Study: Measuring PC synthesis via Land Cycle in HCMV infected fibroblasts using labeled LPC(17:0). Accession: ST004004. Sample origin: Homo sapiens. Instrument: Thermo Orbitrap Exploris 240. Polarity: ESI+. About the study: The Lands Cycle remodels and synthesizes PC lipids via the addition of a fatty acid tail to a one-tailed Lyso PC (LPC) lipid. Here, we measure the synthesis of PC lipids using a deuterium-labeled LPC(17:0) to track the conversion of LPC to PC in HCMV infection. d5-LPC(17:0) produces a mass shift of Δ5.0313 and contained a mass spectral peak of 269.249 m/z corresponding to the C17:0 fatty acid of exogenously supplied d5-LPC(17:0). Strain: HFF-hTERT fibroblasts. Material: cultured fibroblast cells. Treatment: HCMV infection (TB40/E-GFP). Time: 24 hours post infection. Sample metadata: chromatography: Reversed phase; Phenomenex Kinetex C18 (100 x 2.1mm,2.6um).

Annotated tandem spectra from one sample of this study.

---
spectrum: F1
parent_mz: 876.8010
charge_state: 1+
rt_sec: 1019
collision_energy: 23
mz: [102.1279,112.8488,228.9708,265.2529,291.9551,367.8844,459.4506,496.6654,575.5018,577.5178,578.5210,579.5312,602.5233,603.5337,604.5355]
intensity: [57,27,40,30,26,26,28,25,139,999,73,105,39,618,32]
[M+NH4]+ of TG 52:2, C55H102O6 (rule-based lipid annotation). Only the total of carbons and double bonds is known.
Peaks: 603.5337: C39H71O4+ | 577.5178: C37H69O4+ | 575.5018: C37H67O4+ | 102.1279: C6H16N+

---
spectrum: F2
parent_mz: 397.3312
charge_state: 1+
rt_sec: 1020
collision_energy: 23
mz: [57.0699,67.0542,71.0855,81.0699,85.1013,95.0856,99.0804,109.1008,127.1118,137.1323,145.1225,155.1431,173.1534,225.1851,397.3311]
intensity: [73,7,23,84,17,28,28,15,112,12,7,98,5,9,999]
Composition C24H45O4+; not identified further. Likely class: Fatty Acyls. Possibly formed in the source. (p = 0.99).
Peaks: 397.3311: precursor | 225.1851: C14H25O2+ (loss of C10H20O2) | 173.1534: C10H21O2+ | 155.1431: C10H19O+ | 145.1225: C8H17O2+ | 137.1323: C10H17+ | 127.1118: C8H15O+ | 109.1008: C8H13+ | 99.0804: C6H11O+ | 95.0856: C7H11+ | 85.1013: C6H13+ | 81.0699: C6H9+ | 71.0855: C5H11+ | 67.0542: C5H7+ | 57.0699: C4H9+

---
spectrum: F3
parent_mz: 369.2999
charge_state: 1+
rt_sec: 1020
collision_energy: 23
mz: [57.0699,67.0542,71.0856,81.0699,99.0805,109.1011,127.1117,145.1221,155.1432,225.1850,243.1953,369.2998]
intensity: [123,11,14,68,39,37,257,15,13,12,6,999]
Composition C22H41O4+; not identified further. Likely class: Fatty Acyls. Possibly formed in the source. (p = 1.00).
Peaks: 369.2998: precursor | 225.1850: C14H25O2+ (loss of C8H16O2) | 155.1432: C10H19O+ | 145.1221: C8H17O2+ | 127.1117: C8H15O+ | 109.1011: C8H13+ | 99.0805: C6H11O+ | 81.0699: C6H9+ | 71.0856: C5H11+ | 67.0542: C5H7+ | 57.0699: C4H9+

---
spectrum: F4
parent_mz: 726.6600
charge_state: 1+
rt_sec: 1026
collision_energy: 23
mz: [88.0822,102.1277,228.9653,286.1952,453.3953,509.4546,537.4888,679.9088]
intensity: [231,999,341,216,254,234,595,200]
Composition C44H88NO6+; not identified further. Likely class: Glycerolipids. (p = 1.00).
Peaks: 537.4888: C34H65O4+ (loss of C10H23NO2) | 509.4546: C32H61O4+

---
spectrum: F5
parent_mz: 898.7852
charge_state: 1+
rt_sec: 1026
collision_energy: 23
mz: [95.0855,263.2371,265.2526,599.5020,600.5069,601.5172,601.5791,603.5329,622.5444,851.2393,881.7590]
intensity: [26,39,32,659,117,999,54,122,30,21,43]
triacylglycerol; TG 54:5; C57H100O6; [M+NH4]+.
Peaks: 881.7590: C57H101O6+ (loss of NH3) | 603.5329: C39H71O4+ | 601.5172: C39H69O4+ | 599.5020: C39H67O4+

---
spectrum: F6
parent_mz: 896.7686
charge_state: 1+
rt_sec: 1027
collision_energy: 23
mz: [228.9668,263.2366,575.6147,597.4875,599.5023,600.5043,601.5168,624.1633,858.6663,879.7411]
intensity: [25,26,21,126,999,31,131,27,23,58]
[M+NH4]+ of TG 54:6, C57H98O6 (rule-based lipid annotation). Only the total of carbons and double bonds is known.
Peaks: 879.7411: C57H99O6+ (loss of NH3) | 601.5168: C39H69O4+ | 599.5023: C39H67O4+ | 597.4875: C39H65O4+

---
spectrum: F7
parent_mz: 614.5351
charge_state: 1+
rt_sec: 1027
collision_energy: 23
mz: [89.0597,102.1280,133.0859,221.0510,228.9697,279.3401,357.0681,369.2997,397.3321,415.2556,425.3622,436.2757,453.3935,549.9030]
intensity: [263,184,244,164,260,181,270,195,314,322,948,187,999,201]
C36H72NO6+; most likely C36H68O6 as [M+NH4]+. No structure assigned. Likely class: Glycerolipids. (p = 0.95).
Peaks: 453.3935: C28H53O4+ (loss of C8H19NO2) | 425.3622: C26H49O4+ (loss of C10H23NO2) | 397.3321: C24H45O4+ | 369.2997: C22H41O4+

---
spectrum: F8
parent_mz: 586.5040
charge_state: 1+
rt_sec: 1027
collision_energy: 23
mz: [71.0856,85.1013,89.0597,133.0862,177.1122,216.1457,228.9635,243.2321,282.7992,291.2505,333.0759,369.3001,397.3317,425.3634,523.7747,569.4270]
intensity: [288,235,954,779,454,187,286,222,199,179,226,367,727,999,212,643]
Ion formula probably C34H68NO6+.
Peaks: 425.3634: C26H49O4+ (loss of C8H19NO2) | 397.3317: C24H45O4+ (loss of C10H23NO2) | 369.3001: C22H41O4+ | 243.2321: C15H31O2+ | 85.1013: C6H13+ | 71.0856: C5H11+
